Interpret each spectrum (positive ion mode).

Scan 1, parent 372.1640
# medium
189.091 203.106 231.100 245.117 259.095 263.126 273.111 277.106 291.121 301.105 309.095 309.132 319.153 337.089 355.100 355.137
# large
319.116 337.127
Ion C17H26NO8+, likely [M+NH4]+ of C17H22O8; structure open. Observed at 3.9 min.
Peak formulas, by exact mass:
203.106 C13H15O2+ (C4H11NO6 lost)
231.100 C14H15O3+ (C3H11NO5 lost)
245.117 C15H17O3+ (C2H9NO5 lost)
259.095 C15H15O4+ (C2H11NO4 lost)
263.126 C15H19O4+ (C2H7NO4 lost)
273.111 C16H17O4+ (CH9NO4 lost)
277.106 C15H17O5+ (C2H9NO3 lost)
291.121 C16H19O5+ (CH7NO3 lost)
301.105 C17H17O5+ (H9NO3 lost)
309.095 C15H17O7+ (C2H9NO lost)
309.132 C16H21O6+ (CH5NO2 lost)
319.116 C17H19O6+ (2 H2O + NH3 lost)
337.127 C17H21O7+ (H2O + NH3 lost)
355.137 C17H23O8+ (NH3 lost)

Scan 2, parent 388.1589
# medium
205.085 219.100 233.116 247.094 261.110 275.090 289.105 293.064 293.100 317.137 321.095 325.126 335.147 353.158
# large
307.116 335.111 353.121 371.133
Ion C17H26NO9+, likely [M+NH4]+ of C17H22O9; structure open. Class: Prenol lipids. Observed at 3.9 min.
Peak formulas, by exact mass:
205.085 C12H13O3+ (C5H13NO6 lost)
219.100 C13H15O3+ (C4H11NO6 lost)
233.116 C14H17O3+ (C3H9NO6 lost)
261.110 C15H17O4+ (C2H9NO5 lost)
275.090 C15H15O5+ (C2H11NO4 lost)
289.105 C16H17O5+ (CH9NO4 lost)
293.064 C14H13O7+ (C3H13NO2 lost)
293.100 C15H17O6+ (C2H9NO3 lost)
307.116 C16H19O6+ (CH7NO3 lost)
321.095 C16H17O7+ (CH9NO2 lost)
325.126 C16H21O7+ (CH5NO2 lost)
335.111 C17H19O7+ (2 H2O + NH3 lost)
353.121 C17H21O8+ (H2O + NH3 lost)
371.133 C17H23O9+ (NH3 lost)

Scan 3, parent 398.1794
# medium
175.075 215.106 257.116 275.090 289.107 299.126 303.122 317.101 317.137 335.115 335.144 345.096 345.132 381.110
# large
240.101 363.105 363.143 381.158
Ion C19H28NO8+, likely [M+NH4]+ of C19H24O8; structure open. Observed at 3.9 min.
Peak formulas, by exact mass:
175.075 C11H11O2+
215.106 C14H15O2+ (C5H13NO6 lost)
257.116 C16H17O3+ (C3H11NO5 lost)
299.126 C18H19O4+ (CH9NO4 lost)
303.122 C17H19O5+ (C2H9NO3 lost)
317.101 C17H17O6+ (C2H11NO2 lost)
317.137 C18H21O5+ (CH7NO3 lost)
345.132 C19H21O6+ (2 H2O + NH3 lost)
363.143 C19H23O7+ (H2O + NH3 lost)

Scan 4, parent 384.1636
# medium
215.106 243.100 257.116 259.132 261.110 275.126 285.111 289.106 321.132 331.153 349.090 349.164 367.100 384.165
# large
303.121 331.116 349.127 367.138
Ion C18H26NO8+, likely [M+NH4]+ of C18H22O8; structure open. Observed at 3.9 min.
Peak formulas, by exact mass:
215.106 C14H15O2+ (C4H11NO6 lost)
243.100 C15H15O3+ (C3H11NO5 lost)
257.116 C16H17O3+ (C2H9NO5 lost)
259.132 C16H19O3+ (C2H7NO5 lost)
261.110 C15H17O4+ (C3H9NO4 lost)
275.126 C16H19O4+ (C2H7NO4 lost)
285.111 C17H17O4+ (CH9NO4 lost)
289.106 C16H17O5+ (C2H9NO3 lost)
303.121 C17H19O5+ (CH7NO3 lost)
321.132 C17H21O6+ (CH5NO2 lost)
331.116 C18H19O6+ (2 H2O + NH3 lost)
349.127 C18H21O7+ (H2O + NH3 lost)
367.138 C18H23O8+ (NH3 lost)
384.165 C18H26NO8+ (precursor)

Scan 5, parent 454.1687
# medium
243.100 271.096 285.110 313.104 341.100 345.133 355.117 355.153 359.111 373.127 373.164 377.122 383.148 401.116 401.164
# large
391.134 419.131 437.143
Ion C21H28NO10+, likely [M+NH4]+ of C21H24O10; structure open. Observed at 4.0 min.
Peak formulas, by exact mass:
243.100 C15H15O3+
341.100 C19H17O6+ (C2H11NO4 lost)
345.133 C19H21O6+ (C2H7NO4 lost)
355.117 C20H19O6+ (CH9NO4 lost)
359.111 C19H19O7+ (C2H9NO3 lost)
373.127 C20H21O7+ (CH7NO3 lost)
377.122 C19H21O8+ (C2H7NO2 lost)
419.131 C21H23O9+ (H2O + NH3 lost)
437.143 C21H25O10+ (NH3 lost)

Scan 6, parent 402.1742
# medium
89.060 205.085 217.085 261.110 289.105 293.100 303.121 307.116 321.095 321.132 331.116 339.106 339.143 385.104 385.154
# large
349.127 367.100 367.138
Ion C18H28NO9+, likely [M+NH4]+ of C18H24O9; structure open. Observed at 4.0 min.
Peak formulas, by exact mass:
89.060 C4H9O2+
205.085 C12H13O3+ (C6H15NO6 lost)
217.085 C13H13O3+ (C5H15NO6 lost)
261.110 C15H17O4+ (C3H11NO5 lost)
289.105 C16H17O5+ (C2H11NO4 lost)
293.100 C15H17O6+ (C3H11NO3 lost)
303.121 C17H19O5+ (CH9NO4 lost)
307.116 C16H19O6+ (C2H9NO3 lost)
321.095 C16H17O7+ (C2H11NO2 lost)
321.132 C17H21O6+ (CH7NO3 lost)
331.116 C18H19O6+ (H9NO3 lost)
339.106 C16H19O8+ (C2H9NO lost)
339.143 C17H23O7+ (CH5NO2 lost)
349.127 C18H21O7+ (2 H2O + NH3 lost)
367.138 C18H23O8+ (H2O + NH3 lost)

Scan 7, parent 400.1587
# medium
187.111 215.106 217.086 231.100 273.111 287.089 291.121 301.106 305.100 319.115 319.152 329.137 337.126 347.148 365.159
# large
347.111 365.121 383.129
Ion C18H26NO9+, likely [M+NH4]+ of C18H22O9; structure open. Observed at 4.0 min.
Peak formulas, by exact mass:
187.111 C13H15O+
215.106 C14H15O2+ (C4H11NO7 lost)
231.100 C14H15O3+ (C4H11NO6 lost)
273.111 C16H17O4+ (C2H9NO5 lost)
291.121 C16H19O5+ (C2H7NO4 lost)
301.106 C17H17O5+ (CH9NO4 lost)
305.100 C16H17O6+ (C2H9NO3 lost)
319.115 C17H19O6+ (CH7NO3 lost)
337.126 C17H21O7+ (CH5NO2 lost)
347.111 C18H19O7+ (2 H2O + NH3 lost)
365.121 C18H21O8+ (H2O + NH3 lost)

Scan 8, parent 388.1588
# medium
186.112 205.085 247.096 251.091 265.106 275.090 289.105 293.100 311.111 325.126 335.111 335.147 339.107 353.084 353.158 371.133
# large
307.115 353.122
The ion is C17H26NO9+. Class: Prenol lipids. Observed at 4.0 min.
Peak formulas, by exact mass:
186.112 C9H16NO3+
205.085 C12H13O3+ (C5H13NO6 lost)
247.096 C14H15O4+ (C3H11NO5 lost)
251.091 C13H15O5+ (C4H11NO4 lost)
265.106 C14H17O5+ (C3H9NO4 lost)
275.090 C15H15O5+ (C2H11NO4 lost)
289.105 C16H17O5+ (CH9NO4 lost)
293.100 C15H17O6+ (C2H9NO3 lost)
307.115 C16H19O6+ (CH7NO3 lost)
311.111 C15H19O7+ (C2H7NO2 lost)
325.126 C16H21O7+ (CH5NO2 lost)
335.111 C17H19O7+ (2 H2O + NH3 lost)
339.107 C16H19O8+ (CH7NO lost)
353.122 C17H21O8+ (H2O + NH3 lost)
371.133 C17H23O9+ (NH3 lost)

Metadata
Source given for the study: environmental samples
MS platform: Q Exactive
Study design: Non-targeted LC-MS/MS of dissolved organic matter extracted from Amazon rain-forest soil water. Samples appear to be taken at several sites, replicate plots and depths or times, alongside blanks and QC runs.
Setting: Amazon rain-forest soil
Material: soil dissolved organic matter
Extract: solid phase extraction (PPL), methanol
Method: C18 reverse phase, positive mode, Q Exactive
Study: Soil DOM
